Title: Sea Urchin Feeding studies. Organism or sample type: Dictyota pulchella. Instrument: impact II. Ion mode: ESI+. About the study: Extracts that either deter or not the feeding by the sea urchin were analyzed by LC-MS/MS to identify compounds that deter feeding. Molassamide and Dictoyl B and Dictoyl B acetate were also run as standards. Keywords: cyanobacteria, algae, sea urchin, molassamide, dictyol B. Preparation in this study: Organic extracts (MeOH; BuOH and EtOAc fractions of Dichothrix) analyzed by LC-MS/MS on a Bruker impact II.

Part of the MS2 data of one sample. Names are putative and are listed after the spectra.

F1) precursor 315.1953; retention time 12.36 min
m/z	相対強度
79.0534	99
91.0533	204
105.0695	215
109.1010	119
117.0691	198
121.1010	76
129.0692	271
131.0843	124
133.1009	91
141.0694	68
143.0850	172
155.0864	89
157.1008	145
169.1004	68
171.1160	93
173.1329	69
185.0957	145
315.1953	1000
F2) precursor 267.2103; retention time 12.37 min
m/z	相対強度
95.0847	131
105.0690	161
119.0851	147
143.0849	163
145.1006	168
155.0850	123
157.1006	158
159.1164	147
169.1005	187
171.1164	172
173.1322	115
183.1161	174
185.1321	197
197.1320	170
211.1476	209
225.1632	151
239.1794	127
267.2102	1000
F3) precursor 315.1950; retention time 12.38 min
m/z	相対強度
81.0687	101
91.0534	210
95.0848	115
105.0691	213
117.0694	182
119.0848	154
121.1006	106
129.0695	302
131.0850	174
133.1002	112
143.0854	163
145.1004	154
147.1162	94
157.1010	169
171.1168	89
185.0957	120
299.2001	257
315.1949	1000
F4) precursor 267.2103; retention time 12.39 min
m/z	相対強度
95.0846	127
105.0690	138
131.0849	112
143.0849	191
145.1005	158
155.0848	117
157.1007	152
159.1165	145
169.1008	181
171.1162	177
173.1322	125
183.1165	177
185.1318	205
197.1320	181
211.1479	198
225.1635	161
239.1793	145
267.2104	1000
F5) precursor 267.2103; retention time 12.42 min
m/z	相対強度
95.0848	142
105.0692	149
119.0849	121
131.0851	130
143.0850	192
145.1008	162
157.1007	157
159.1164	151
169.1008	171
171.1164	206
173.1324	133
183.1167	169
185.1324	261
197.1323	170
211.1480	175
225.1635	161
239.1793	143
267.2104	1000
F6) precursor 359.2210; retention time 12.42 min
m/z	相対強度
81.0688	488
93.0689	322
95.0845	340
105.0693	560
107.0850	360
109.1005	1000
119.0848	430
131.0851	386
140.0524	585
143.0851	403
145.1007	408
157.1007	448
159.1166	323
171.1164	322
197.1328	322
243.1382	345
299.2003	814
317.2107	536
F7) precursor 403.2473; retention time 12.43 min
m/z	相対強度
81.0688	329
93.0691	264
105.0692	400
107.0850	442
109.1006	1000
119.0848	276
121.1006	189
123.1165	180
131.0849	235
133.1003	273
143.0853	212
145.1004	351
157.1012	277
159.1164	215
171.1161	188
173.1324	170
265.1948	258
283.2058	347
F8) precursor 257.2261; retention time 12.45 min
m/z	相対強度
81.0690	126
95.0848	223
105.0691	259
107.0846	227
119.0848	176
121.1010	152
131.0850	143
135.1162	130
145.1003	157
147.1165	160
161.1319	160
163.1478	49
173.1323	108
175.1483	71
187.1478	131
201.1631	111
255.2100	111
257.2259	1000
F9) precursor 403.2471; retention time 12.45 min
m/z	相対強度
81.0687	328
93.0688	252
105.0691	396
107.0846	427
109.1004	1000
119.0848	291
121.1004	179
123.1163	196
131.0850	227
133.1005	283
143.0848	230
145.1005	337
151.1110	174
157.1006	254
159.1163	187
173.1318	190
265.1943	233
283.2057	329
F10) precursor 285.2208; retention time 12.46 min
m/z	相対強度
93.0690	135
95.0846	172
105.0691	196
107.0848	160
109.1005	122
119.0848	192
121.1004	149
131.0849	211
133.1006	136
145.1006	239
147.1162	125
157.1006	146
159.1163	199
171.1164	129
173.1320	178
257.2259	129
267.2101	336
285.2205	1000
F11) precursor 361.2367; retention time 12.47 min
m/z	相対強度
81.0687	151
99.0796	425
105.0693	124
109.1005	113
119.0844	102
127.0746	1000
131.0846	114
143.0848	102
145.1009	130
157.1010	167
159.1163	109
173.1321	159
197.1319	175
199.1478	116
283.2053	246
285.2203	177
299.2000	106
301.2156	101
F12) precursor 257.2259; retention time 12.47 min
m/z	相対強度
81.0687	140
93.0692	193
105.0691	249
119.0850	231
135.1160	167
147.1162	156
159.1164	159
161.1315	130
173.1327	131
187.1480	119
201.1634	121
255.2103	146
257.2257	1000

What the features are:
F1 (315.1953): Ion formula C20H27O3+; adduct and structure open.
Peaks: 315.1953 C20H27O3+ (precursor); 185.0957 C13H13O+; 143.0850 C11H11+; 141.0694 C11H9+; 129.0692 C10H9+; 117.0691 C9H9+; 109.1010 C8H13+; 105.0695 C8H9+; 91.0533 C7H7+; 79.0534 C6H7+
F2 (267.2103): Ion formula C20H27+; adduct and structure open.
Peaks: 267.2102 C20H27+ (precursor); 239.1794 C18H23+ (loss of C2H4); 225.1632 C17H21+ (loss of C3H6); 155.0850 C12H11+; 143.0849 C11H11+; 119.0851 C9H11+; 105.0690 C8H9+; 95.0847 C7H11+
F3 (315.1950): Ion formula C20H27O3+; adduct and structure open.
Peaks: 315.1949 C20H27O3+ (precursor); 185.0957 C13H13O+; 143.0854 C11H11+; 129.0695 C10H9+; 119.0848 C9H11+; 117.0694 C9H9+; 105.0691 C8H9+; 95.0848 C7H11+; 91.0534 C7H7+; 81.0687 C6H9+
F4 (267.2103): Ion formula C20H27+; adduct and structure open. (p = 1.00).
Peaks: 267.2104 C20H27+ (precursor); 239.1793 C18H23+ (loss of C2H4); 225.1635 C17H21+ (loss of C3H6); 155.0848 C12H11+; 143.0849 C11H11+; 105.0690 C8H9+; 95.0846 C7H11+
F5 (267.2103): Ion formula C20H27+; adduct and structure open. (p = 1.00).
Peaks: 267.2104 C20H27+ (precursor); 239.1793 C18H23+ (loss of C2H4); 225.1635 C17H21+ (loss of C3H6); 143.0850 C11H11+; 119.0849 C9H11+; 105.0692 C8H9+; 95.0848 C7H11+
F6 (359.2210): Ion formula C22H31O4+; adduct and structure open.
Peaks: 317.2107 C20H29O3+ (loss of C2H2O); 299.2003 C20H27O2+ (loss of C2H4O2); 243.1382 C16H19O2+; 143.0851 C11H11+; 119.0848 C9H11+; 109.1005 C8H13+; 107.0850 C8H11+; 105.0693 C8H9+; 95.0845 C7H11+; 93.0689 C7H9+; 81.0688 C6H9+
F7 (403.2473): Ion C24H35O5+, likely [M+H]+ of C24H34O5; structure open.
Peaks: 283.2058 C20H27O+; 265.1948 C20H25+; 143.0853 C11H11+; 123.1165 C9H15+; 119.0848 C9H11+; 109.1006 C8H13+; 107.0850 C8H11+; 105.0692 C8H9+; 93.0691 C7H9+; 81.0688 C6H9+
F8 (257.2261): Ion formula C19H29+; adduct and structure open.
Peaks: 257.2259 C19H29+ (precursor); 201.1631 C15H21+ (loss of C4H8); 187.1478 C14H19+ (loss of C5H10); 175.1483 C13H19+ (loss of C6H10); 163.1478 C12H19+ (loss of C7H10); 161.1319 C12H17+ (loss of C7H12); 119.0848 C9H11+; 107.0846 C8H11+; 105.0691 C8H9+; 95.0848 C7H11+; 81.0690 C6H9+
F9 (403.2471): Ion C24H35O5+, likely [M+H]+ of C24H34O5; structure open.
Peaks: 283.2057 C20H27O+; 265.1943 C20H25+; 151.1110 C10H15O+; 143.0848 C11H11+; 123.1163 C9H15+; 119.0848 C9H11+; 109.1004 C8H13+; 107.0846 C8H11+; 105.0691 C8H9+; 93.0688 C7H9+; 81.0687 C6H9+
F10 (285.2208): Ion formula C20H29O+; adduct and structure open. (p = 1.00).
Peaks: 285.2205 C20H29O+ (precursor); 267.2101 C20H27+ (loss of H2O); 257.2259 C19H29+ (loss of CO); 119.0848 C9H11+; 109.1005 C8H13+; 107.0848 C8H11+; 105.0691 C8H9+; 95.0846 C7H11+; 93.0690 C7H9+
F11 (361.2367): Ion formula C22H33O4+; adduct and structure open. (p = 0.97).
Peaks: 301.2156 C20H29O2+ (loss of C2H4O2); 299.2000 C20H27O2+ (loss of C2H6O2); 285.2203 C20H29O+ (loss of C2H4O3); 283.2053 C20H27O+ (loss of C2H6O3); 199.1478 C15H19+; 143.0848 C11H11+; 127.0746 C7H11O2+; 119.0844 C9H11+; 109.1005 C8H13+; 105.0693 C8H9+; 99.0796 C6H11O+; 81.0687 C6H9+
F12 (257.2259): Ion formula C19H29+; adduct and structure open.
Peaks: 257.2257 C19H29+ (precursor); 201.1634 C15H21+ (loss of C4H8); 187.1480 C14H19+ (loss of C5H10); 161.1315 C12H17+ (loss of C7H12); 119.0850 C9H11+; 105.0691 C8H9+; 93.0692 C7H9+; 81.0687 C6H9+
